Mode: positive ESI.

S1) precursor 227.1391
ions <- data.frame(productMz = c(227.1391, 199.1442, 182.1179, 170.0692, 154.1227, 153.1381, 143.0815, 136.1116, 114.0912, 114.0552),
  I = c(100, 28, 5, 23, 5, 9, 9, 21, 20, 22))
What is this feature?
Ion formula C11H19N2O3+; adduct and structure open. Likely class: Carboxylic acids and derivatives. RT 4.5 min.
Annotated peaks: 114.0552: C5H8NO2+ (loss of C6H11NO); 114.0912: C6H12NO+ (loss of C5H7NO2); 136.1116: C9H14N+ (loss of C2H5NO3); 143.0815: C6H11N2O2+ (loss of C5H8O); 153.1381: C9H17N2+ (loss of C2H2O3); 154.1227: C9H16NO+ (loss of C2H3NO2); 170.0692: C7H10N2O3+•; 182.1179: C10H16NO2+ (loss of CH3NO); 199.1442: C10H19N2O2+ (loss of CO); 227.1391: C11H19N2O3+ (precursor)

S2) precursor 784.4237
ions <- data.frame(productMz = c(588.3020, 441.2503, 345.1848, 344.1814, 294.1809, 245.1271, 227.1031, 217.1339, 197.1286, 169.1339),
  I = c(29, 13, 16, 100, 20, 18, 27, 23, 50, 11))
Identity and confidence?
C39H58N7O10+; most likely C39H57N7O10 as [M+H]+. No structure assigned. RT 5.2 min.
Possible structures for C39H57N7O10 [M+H]+ (probability): CC(C)C(NC(=O)C(CCC(=O)O)NC(=O)C1CCCN1C(=O)C(Cc1ccccc1)NC(=O)C1CCCN1C(=O)C(NC(=O)C1CCCN1)C(C)C)C(=O)O (in silico) 7%; CC(C)C(N)C(=O)N1CCCC1C(=O)N1CCCC1C(=O)NC(Cc1ccccc1)C(=O)N1CCCC1C(=O)NC(CCC(=O)O)C(=O)NC(C(=O)O)C(C)C (in silico) 4%; not listed 89%
Annotated peaks: 169.1339: C9H17N2O+; 197.1286: C10H17N2O2+; 217.1339: C13H17N2O+; 227.1031: C10H15N2O4+; 294.1809: C15H24N3O3+; 344.1814: C15H26N3O6+

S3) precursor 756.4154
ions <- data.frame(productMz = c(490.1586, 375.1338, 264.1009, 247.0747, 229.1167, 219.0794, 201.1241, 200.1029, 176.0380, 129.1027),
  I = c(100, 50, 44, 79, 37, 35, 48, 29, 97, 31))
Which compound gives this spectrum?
Best formula C41H51F2N9O3 as [M+H]+; not identified further. RT 6.7 min.
Annotated peaks: 129.1027: C6H13N2O+; 200.1029: C8H14N3O3+; 201.1241: C9H17N2O3+; 375.1338: C15H16FN8O3+; 490.1586: C25H20F2N6O3+•

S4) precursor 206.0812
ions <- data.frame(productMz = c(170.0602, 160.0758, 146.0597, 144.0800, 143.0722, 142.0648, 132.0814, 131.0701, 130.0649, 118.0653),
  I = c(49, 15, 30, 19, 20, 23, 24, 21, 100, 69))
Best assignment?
Indolelactic acid, C11H11NO3, [M+H]+, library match (level 2). SMILES O=C(O)C(O)Cc1c[nH]c2ccccc12. RT 5.8 min.
Annotated peaks: 118.0653: C8H8N+ (*c1c[nH]c2ccccc12); 130.0649: C9H8N+ indolylmethyl (quinolinium); 132.0814: C9H10N+ (*Cc1c[nH]c2ccccc12); 142.0648: C10H8N+ (loss of CH2O2 + H2O); 143.0722: C10H9N+•; 146.0597: C9H8NO+ (loss of C2H4O2); 160.0758: C10H10NO+ (loss of CH2O2); 170.0602: C11H8NO+ (loss of 2 H2O)

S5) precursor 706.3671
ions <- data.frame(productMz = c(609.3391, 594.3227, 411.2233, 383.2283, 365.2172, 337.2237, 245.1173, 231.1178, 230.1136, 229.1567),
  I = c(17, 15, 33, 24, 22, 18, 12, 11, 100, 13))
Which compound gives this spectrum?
Not annotated. RT 6.0 min.

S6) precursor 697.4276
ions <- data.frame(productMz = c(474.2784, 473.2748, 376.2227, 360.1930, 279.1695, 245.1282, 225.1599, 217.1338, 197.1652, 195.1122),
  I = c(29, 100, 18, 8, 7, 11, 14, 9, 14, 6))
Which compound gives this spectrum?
C37H57N6O7+; most likely C37H56N6O7 as [M+H]+. No structure assigned. Likely class: Polypeptides. RT 6.2 min.
Annotated peaks: 195.1122: C10H15N2O2+; 197.1652: C11H21N2O+; 217.1338: C13H17N2O+; 225.1599: C12H21N2O2+; 245.1282: C14H17N2O2+; 360.1930: C19H26N3O4+; 376.2227: C20H30N3O4+; 473.2748: C25H37N4O5+

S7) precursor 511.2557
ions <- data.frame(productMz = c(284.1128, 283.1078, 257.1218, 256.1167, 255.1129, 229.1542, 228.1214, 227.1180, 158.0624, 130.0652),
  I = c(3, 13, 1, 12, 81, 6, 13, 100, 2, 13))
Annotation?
C27H35N4O6+; most likely C27H34N4O6 as [M+H]+. No structure assigned. RT 6.5 min.
Annotated peaks: 130.0652: C9H8N+; 227.1180: C14H15N2O+; 229.1542: C11H21N2O3+; 255.1129: C15H15N2O2+; 283.1078: C16H15N2O3+

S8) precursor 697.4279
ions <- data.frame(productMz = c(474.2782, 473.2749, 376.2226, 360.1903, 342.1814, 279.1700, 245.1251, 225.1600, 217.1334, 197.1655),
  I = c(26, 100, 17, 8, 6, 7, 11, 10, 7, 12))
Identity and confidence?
C37H57N6O7+; most likely C37H56N6O7 as [M+H]+. No structure assigned. Likely class: Polypeptides. RT 6.2 min.
Annotated peaks: 197.1655: C11H21N2O+; 217.1334: C13H17N2O+; 225.1600: C12H21N2O2+; 245.1251: C9H17N4O4+; 279.1700: C15H23N2O3+; 342.1814: C19H24N3O3+; 376.2226: C20H30N3O4+; 473.2749: C25H37N4O5+

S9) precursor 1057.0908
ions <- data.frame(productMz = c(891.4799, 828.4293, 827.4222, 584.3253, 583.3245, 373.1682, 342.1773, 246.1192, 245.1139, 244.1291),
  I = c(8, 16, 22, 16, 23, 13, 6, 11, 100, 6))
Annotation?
Unknown. RT 6.3 min.

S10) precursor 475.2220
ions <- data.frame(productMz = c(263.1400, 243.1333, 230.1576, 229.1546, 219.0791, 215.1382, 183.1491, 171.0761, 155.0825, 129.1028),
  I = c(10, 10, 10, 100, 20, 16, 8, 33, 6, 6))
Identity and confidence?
C20H35N4O7S+; most likely C20H34N4O7S as [M+H]+. No structure assigned. RT 4.5 min.
Possible structures for C20H34N4O7S [M+H]+ (probability): CCC(C)C(NC(=O)C1CCCN1C(=O)C(CCSC)NC(=O)C(N)CC(=O)O)C(=O)O (in silico) 12%; CSCCC(NC(=O)C(N)CC(=O)O)C(=O)N1CCCC1C(=O)NC(CC(C)C)C(=O)O (in silico) 4%; not listed 84%
Annotated peaks: 129.1028: C6H13N2O+; 155.0825: C7H11N2O2+; 171.0761: C7H11N2O3+; 183.1491: C10H19N2O+; 229.1546: C11H21N2O3+; 243.1333: C11H19N2O4+; 263.1400: C14H19N2O3+

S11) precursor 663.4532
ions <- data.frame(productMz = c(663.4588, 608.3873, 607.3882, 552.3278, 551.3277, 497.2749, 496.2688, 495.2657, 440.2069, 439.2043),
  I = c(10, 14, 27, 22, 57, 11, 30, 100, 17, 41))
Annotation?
C42H63O4P, seen as [M+H]+. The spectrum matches Tris(2,4-di-tert-butylphenyl)phosphate, CC(C)(C)c1ccc(OP(=O)(Oc2ccc(C(C)(C)C)cc2C(C)(C)C)Oc2ccc(C(C)(C)C)cc2C(C)(C)C)c(C(C)(C)C)c1 (MSI level 2). Compound class: Organic acids and derivatives / Organic phosphoric acids and derivatives. RT 9.7 min.
Annotated peaks: 439.2043: C26H32O4P+; 495.2657: C30H40O4P+ (loss of C12H24); 551.3277: C34H48O4P+ (loss of C8H16); 663.4588: C42H64O4P+ (precursor)

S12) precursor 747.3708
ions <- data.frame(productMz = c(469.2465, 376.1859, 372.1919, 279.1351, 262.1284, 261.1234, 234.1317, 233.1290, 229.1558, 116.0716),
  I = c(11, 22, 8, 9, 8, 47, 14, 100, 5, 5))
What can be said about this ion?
C39H51N6O9+; most likely C39H50N6O9 as [M+H]+. No structure assigned. RT 5.9 min.
Annotated peaks: 116.0716: C5H10NO2+; 229.1558: C11H21N2O3+; 233.1290: C13H17N2O2+; 261.1234: C14H17N2O3+; 372.1919: C20H26N3O4+

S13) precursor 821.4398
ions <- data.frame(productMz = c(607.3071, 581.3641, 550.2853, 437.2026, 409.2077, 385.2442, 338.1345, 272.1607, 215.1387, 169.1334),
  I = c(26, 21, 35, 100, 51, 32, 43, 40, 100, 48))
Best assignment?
C38H61N8O12+; most likely C38H60N8O12 as [M+H]+. No structure assigned. Likely class: Polypeptides. RT 5.5 min.
Possible structures for C38H60N8O12 [M+H]+ (probability): CC(C)CC(NC(=O)C(NC(=O)C1CCCN1C(=O)C(CCC(=O)O)NC(=O)C1CCC(=O)N1)C(C)C)C(=O)NCC(=O)N1CCCC1C(=O)NC(C(=O)O)C(C)C (in silico) 20%; not listed 80%
Annotated peaks: 169.1334: C9H17N2O+; 215.1387: C10H19N2O3+; 272.1607: C12H22N3O4+; 338.1345: C15H20N3O6+

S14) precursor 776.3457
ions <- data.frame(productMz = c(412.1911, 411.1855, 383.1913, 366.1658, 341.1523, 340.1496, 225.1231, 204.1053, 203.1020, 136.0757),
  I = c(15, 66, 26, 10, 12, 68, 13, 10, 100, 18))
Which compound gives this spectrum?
C35H50N7O13+; most likely C35H49N7O13 as [M+H]+. No structure assigned. Likely class: Polypeptides. RT 5.7 min.
Possible structures for C35H49N7O13 [M+H]+ (probability): CC(C)CC(NC(=O)C1CCC(=O)N1)C(=O)NC(CC(=O)O)C(=O)NC(C)C(=O)NC(Cc1ccc(O)cc1)C(=O)N1CCCC1C(=O)NC(CO)C(=O)O (in silico) 10%; not listed 90%
Annotated peaks: 136.0757: C8H10NO+; 225.1231: C11H17N2O3+; 366.1658: C17H24N3O6+

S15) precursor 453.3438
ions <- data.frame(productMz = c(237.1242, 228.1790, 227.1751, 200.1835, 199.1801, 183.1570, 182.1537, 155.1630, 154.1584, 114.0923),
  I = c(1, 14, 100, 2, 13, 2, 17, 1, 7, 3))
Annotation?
Ion formula C24H45N4O4+; adduct and structure open. Likely class: Carboxylic acids and derivatives. RT 5.8 min.
Annotated peaks: 154.1584: C10H20N+; 182.1537: C11H20NO+; 199.1801: C11H23N2O+; 227.1751: C12H23N2O2+

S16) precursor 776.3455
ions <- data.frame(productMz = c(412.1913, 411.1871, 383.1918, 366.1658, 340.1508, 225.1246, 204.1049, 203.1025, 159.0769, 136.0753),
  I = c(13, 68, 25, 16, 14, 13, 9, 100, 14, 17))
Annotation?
C35H50N7O13+; most likely C35H49N7O13 as [M+H]+. No structure assigned. RT 7.2 min.
Possible structures for C35H49N7O13 [M+H]+ (probability): CC(C)CC(NC(=O)C1CCC(=O)N1)C(=O)NC(CC(=O)O)C(=O)NC(C)C(=O)NC(Cc1ccc(O)cc1)C(=O)N1CCCC1C(=O)NC(CO)C(=O)O (in silico) 10%; not listed 90%
Annotated peaks: 136.0753: C8H10NO+; 159.0769: C6H11N2O3+; 203.1025: C8H15N2O4+; 225.1246: C11H17N2O3+; 366.1658: C17H24N3O6+

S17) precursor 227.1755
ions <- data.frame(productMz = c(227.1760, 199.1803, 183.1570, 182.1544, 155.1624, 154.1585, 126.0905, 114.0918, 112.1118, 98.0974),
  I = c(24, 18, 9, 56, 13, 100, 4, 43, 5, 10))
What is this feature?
C12H23N2O2+; most likely C12H22N2O2 as [M+H]+. No structure assigned. Likely class: Carboxylic acids and derivatives. RT 5.8 min.
Possible structures for C12H22N2O2 [M+H]+ (probability): Cyclo(L-leucyl-leucyl), CC(C)CC1NC(=O)C(CC(C)C)NC1=O 49%; Cyclo-(Leu-Ile), CCC(C)C1N=C(O)C(CC(C)C)N=C1O 6%; cyclo(L-isoleucyl-isoleucyl), CCC(C)C1NC(=O)C(C(C)CC)NC1=O 5%; not listed 40%
Annotated peaks: 98.0974: C6H12N+ (loss of C6H11NO2); 112.1118: C7H14N+ (loss of C5H9NO2); 114.0918: C6H12NO+ (loss of C6H11NO); 154.1585: C10H20N+ (loss of C2H3NO2); 182.1544: C11H20NO+ (loss of CH3NO); 199.1803: C11H23N2O+ (loss of CO); 227.1760: C12H23N2O2+ (precursor)

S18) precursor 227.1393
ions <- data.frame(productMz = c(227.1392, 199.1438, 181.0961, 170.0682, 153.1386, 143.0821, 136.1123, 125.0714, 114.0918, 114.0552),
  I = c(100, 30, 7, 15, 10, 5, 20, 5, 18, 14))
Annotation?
Ion formula C11H19N2O3+; adduct and structure open. RT 4.5 min.
Annotated peaks: 114.0552: C5H8NO2+ (loss of C6H11NO); 114.0918: C6H12NO+ (loss of C5H7NO2); 125.0714: C6H9N2O+ (loss of C5H10O2); 136.1123: C9H14N+ (loss of C2H5NO3); 143.0821: C6H11N2O2+ (loss of C5H8O); 153.1386: C9H17N2+ (loss of C2H2O3); 170.0682: C7H10N2O3+•; 199.1438: C10H19N2O2+ (loss of CO); 227.1392: C11H19N2O3+ (precursor)

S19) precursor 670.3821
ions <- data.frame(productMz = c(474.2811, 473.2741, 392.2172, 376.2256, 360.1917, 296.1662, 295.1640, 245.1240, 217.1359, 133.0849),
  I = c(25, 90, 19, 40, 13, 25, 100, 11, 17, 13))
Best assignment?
C35H52N5O8+; most likely C35H51N5O8 as [M+H]+. No structure assigned. Likely class: Polypeptides. RT 7.7 min.
Annotated peaks: 245.1240: C9H17N4O4+; 360.1917: C19H26N3O4+; 392.2172: C20H30N3O5+

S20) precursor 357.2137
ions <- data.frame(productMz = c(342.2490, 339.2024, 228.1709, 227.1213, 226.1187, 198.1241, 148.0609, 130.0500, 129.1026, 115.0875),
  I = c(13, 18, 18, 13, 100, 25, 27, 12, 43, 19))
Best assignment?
C16H29N4O5+; most likely C16H28N4O5 as [M+H]+. No structure assigned. RT 3.8 min.
Possible structures for C16H28N4O5 [M+H]+ (probability): Pro-Gln-Ile, CCC(C)C(NC(=O)C(CCC(N)=O)NC(=O)C1CCCN1)C(=O)O 17%; not listed 83%
Annotated peaks: 115.0875: C5H11N2O+; 129.1026: C6H13N2O+; 130.0500: C5H8NO3+; 148.0609: C5H10NO4+; 198.1241: C9H16N3O2+ (loss of C7H13NO3); 226.1187: C10H16N3O3+ (loss of C6H13NO2); 228.1709: C11H22N3O2+ (loss of C5H7NO3); 339.2024: C16H27N4O4+ (loss of H2O)

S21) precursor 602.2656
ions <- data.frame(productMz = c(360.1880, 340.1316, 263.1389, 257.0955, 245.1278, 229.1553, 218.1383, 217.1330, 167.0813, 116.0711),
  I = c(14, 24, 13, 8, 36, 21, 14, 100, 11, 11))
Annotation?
C29H40N5O7S+; most likely C29H39N5O7S as [M+H]+. No structure assigned. RT 5.6 min.
Possible structures for C29H39N5O7S [M+H]+ (probability): CSCCC(NC(=O)C1CCC(=O)N1)C(=O)N1CCCC1C(=O)NC(Cc1ccccc1)C(=O)N1CCCC1C(=O)O (in silico) 22%; not listed 78%
Annotated peaks: 116.0711: C5H10NO2+; 167.0813: C8H11N2O2+; 217.1330: C13H17N2O+; 229.1553: C11H21N2O3+; 245.1278: C14H17N2O2+; 263.1389: C14H19N2O3+; 340.1316: C15H22N3O4S+; 360.1880: C14H26N5O6+

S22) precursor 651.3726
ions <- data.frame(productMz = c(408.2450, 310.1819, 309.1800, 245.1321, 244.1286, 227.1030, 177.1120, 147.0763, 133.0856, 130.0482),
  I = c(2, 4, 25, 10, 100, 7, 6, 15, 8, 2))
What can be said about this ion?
Ion formula C31H51N6O9+; adduct and structure open. RT 6.9 min.
Annotated peaks: 147.0763: C5H11N2O3+; 227.1030: C10H15N2O4+; 244.1286: C10H18N3O4+

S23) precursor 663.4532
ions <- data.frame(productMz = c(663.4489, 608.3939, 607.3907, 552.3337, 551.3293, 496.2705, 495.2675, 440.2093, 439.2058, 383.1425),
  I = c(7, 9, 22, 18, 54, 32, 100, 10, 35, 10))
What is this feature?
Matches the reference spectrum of Tris(2,4-di-tert-butylphenyl)phosphate. Formula C42H63O4P, ion [M+H]+, structure c1(OP(=O)(Oc2ccc(C(C)(C)C)cc2C(C)(C)C)Oc2ccc(C(C)(C)C)cc2C(C)(C)C)ccc(C(C)(C)C)cc1C(C)(C)C. Compound class: Organic acids and derivatives > Organic phosphoric acids and derivatives. RT 9.8 min.
Annotated peaks: 383.1425: C22H24O4P+; 439.2058: C26H32O4P+; 495.2675: C30H40O4P+ (loss of C12H24); 551.3293: C34H48O4P+ (loss of C8H16); 607.3907: C38H56O4P+ (loss of C4H8); 663.4489: C42H64O4P+ (precursor)

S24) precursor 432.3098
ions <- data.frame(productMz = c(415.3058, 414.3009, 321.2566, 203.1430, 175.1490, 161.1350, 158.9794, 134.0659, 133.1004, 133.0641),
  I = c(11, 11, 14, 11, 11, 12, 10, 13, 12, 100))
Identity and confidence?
Ion formula C26H42NO4+; adduct and structure open. RT 7.4 min.
Annotated peaks: 133.0641: C9H9O+; 133.1004: C10H13+; 175.1490: C13H19+; 203.1430: C14H19O+; 321.2566: C24H33+ (loss of C2H9NO4); 414.3009: C26H40NO3+ (loss of H2O)

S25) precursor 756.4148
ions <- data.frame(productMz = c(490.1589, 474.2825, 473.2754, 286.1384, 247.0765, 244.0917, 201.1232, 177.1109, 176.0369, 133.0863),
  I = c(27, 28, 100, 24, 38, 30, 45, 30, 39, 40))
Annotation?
Formula C41H51F2N9O3 ([M+H]+), rings plus double bonds: 20. No structure assigned. RT 7.3 min.
Annotated peaks: 176.0369: C7H3FN5+; 201.1232: C9H17N2O3+; 244.0917: C12H14F2O3+•; 473.2754: C31H35F2N2+; 490.1589: C25H20F2N6O3+•

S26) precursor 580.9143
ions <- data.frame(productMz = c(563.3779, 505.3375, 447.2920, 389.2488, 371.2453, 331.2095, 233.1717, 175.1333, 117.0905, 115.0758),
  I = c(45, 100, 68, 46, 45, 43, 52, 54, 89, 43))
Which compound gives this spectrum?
Unknown. RT 9.7 min.

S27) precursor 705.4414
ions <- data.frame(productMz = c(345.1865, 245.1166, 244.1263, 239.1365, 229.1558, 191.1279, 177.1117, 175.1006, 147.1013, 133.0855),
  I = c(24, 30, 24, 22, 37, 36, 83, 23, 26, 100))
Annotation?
No confident match or formula. RT 6.7 min.

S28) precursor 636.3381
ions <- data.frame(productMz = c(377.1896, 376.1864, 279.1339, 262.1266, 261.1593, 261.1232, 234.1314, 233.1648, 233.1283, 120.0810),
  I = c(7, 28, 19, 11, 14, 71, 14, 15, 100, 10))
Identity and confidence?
C34H46N5O7+; most likely C34H45N5O7 as [M+H]+. No structure assigned. RT 4.7 min.
Possible structures for C34H45N5O7 [M+H]+ (probability): CCC(C)C(NC(=O)C(N)Cc1ccccc1)C(=O)N1CCCC1C(=O)NC(Cc1ccc(O)cc1)C(=O)N1CCCC1C(=O)O (in silico) 7%; CC(C)CC(NC(=O)C(N)Cc1ccccc1)C(=O)N1CCCC1C(=O)NC(Cc1ccc(O)cc1)C(=O)N1CCCC1C(=O)O (in silico) 5%; not listed 88%
Annotated peaks: 120.0810: C8H10N+; 233.1283: C13H17N2O2+; 233.1648: C14H21N2O+; 261.1232: C14H17N2O3+; 261.1593: C15H21N2O2+; 279.1339: C14H19N2O4+; 376.1864: C19H26N3O5+

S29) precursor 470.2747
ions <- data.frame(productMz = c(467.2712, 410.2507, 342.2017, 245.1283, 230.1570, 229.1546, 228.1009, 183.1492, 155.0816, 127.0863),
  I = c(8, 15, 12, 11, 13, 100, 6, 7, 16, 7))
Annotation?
Unassigned. RT 4.6 min.

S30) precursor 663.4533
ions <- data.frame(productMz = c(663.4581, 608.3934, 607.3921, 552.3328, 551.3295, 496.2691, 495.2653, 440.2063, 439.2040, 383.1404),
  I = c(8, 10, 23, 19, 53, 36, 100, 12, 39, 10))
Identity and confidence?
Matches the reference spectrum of Tris(2,4-di-tert-butylphenyl)phosphate. Formula C42H63O4P, ion [M+H]+, structure CC(C)(C)c1ccc(OP(=O)(Oc2ccc(C(C)(C)C)cc2C(C)(C)C)Oc2ccc(C(C)(C)C)cc2C(C)(C)C)c(C(C)(C)C)c1. RT 9.7 min.
Annotated peaks: 383.1404: C22H24O4P+; 439.2040: C26H32O4P+; 495.2653: C30H40O4P+ (loss of C12H24); 551.3295: C34H48O4P+ (loss of C8H16); 607.3921: C38H56O4P+ (loss of C4H8); 663.4581: C42H64O4P+ (precursor)

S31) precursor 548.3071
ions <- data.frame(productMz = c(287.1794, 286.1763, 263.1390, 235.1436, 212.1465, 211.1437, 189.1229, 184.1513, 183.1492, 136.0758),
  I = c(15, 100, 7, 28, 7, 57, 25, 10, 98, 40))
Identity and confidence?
Ion formula C27H42N5O7+; adduct and structure open. Likely class: Polypeptides. RT 4.3 min.
Annotated peaks: 136.0758: C8H10NO+; 183.1492: C10H19N2O+; 189.1229: C8H17N2O3+; 211.1437: C11H19N2O2+; 235.1436: C13H19N2O2+; 263.1390: C14H19N2O3+; 286.1763: C13H24N3O4+

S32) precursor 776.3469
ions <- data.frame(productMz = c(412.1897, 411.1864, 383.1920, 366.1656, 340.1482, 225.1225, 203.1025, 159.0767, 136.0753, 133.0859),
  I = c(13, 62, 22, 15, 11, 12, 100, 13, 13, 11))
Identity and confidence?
C35H50N7O13+; most likely C35H49N7O13 as [M+H]+. No structure assigned. Likely class: Polypeptides. RT 7.2 min.
Possible structures for C35H49N7O13 [M+H]+ (probability): CC(C)CC(NC(=O)C1CCC(=O)N1)C(=O)NC(CC(=O)O)C(=O)NC(C)C(=O)NC(Cc1ccc(O)cc1)C(=O)N1CCCC1C(=O)NC(CO)C(=O)O (in silico) 10%; not listed 90%
Annotated peaks: 133.0859: C6H13O3+; 136.0753: C8H10NO+; 159.0767: C6H11N2O3+; 203.1025: C8H15N2O4+; 225.1225: C9H15N5O2+•; 366.1656: C17H24N3O6+

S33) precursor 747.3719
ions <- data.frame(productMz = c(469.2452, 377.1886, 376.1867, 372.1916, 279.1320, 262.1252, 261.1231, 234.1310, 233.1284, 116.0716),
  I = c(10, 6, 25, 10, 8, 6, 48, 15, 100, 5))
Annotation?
C39H51N6O9+; most likely C39H50N6O9 as [M+H]+. No structure assigned. Likely class: Polypeptides. RT 5.9 min.
Annotated peaks: 116.0716: C5H10NO2+; 233.1284: C13H17N2O2+; 261.1231: C14H17N2O3+; 372.1916: C20H26N3O4+; 376.1867: C19H26N3O5+

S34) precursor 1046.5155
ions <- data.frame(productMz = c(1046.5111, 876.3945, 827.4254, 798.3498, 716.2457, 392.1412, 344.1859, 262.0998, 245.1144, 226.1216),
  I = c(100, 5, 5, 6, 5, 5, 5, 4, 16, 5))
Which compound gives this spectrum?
No annotation. RT 8.0 min.

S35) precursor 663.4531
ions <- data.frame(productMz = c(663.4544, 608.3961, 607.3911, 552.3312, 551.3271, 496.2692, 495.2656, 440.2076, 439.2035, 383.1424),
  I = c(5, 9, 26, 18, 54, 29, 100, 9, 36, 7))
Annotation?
Putatively Tris(2,4-di-tert-butylphenyl)phosphate (C42H63O4P, [M+H]+): CC(C)(C)c1ccc(OP(=O)(Oc2ccc(C(C)(C)C)cc2C(C)(C)C)Oc2ccc(C(C)(C)C)cc2C(C)(C)C)c(C(C)(C)C)c1. RT 9.8 min.
Annotated peaks: 383.1424: C22H24O4P+; 439.2035: C26H32O4P+; 495.2656: C30H40O4P+ (loss of C12H24); 551.3271: C34H48O4P+ (loss of C8H16); 607.3911: C38H56O4P+ (loss of C4H8); 663.4544: C42H64O4P+ (precursor)

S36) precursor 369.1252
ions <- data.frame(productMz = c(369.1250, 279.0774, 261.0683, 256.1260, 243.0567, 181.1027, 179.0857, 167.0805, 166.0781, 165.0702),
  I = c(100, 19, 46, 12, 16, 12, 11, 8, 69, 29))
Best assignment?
Ion formula C21H22O4P+; adduct and structure open. Likely class: Organic phosphoric acids and derivatives. RT 9.0 min.
Annotated peaks: 165.0702: C13H9+; 166.0781: C13H10+•; 179.0857: C14H11+ (loss of C7H11O4P); 256.1260: C20H16+•; 261.0683: C14H14O3P+ (loss of C7H8O); 279.0774: C14H16O4P+ (loss of C7H6); 369.1250: C21H22O4P+ (precursor)

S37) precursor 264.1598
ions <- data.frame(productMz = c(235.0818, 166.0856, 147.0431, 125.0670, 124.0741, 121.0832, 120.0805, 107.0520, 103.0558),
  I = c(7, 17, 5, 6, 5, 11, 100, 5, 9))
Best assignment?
Neutral formula C15H21NO3 ([M+H]+); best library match Phe-C6:0, SMILES C(CCC)CC(=O)NC(Cc1ccccc1)C(=O)O. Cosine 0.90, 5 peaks. RT 7.7 min.
Annotated peaks: 120.0805: C8H10N+ phenylalanine immonium; 166.0856: C9H12NO2+ (*NC(Cc1ccccc1)C(=O)O)

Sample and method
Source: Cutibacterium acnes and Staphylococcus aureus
Acquired on: maXis
Medium: BHI with XAD16
Setting: anaerobic
Strain: KPA171202 and JE2
Method: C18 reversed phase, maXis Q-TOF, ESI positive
Extract: methanol-water (4:1)
Material: culture XAD16 extract
Treatment: coculture
Title: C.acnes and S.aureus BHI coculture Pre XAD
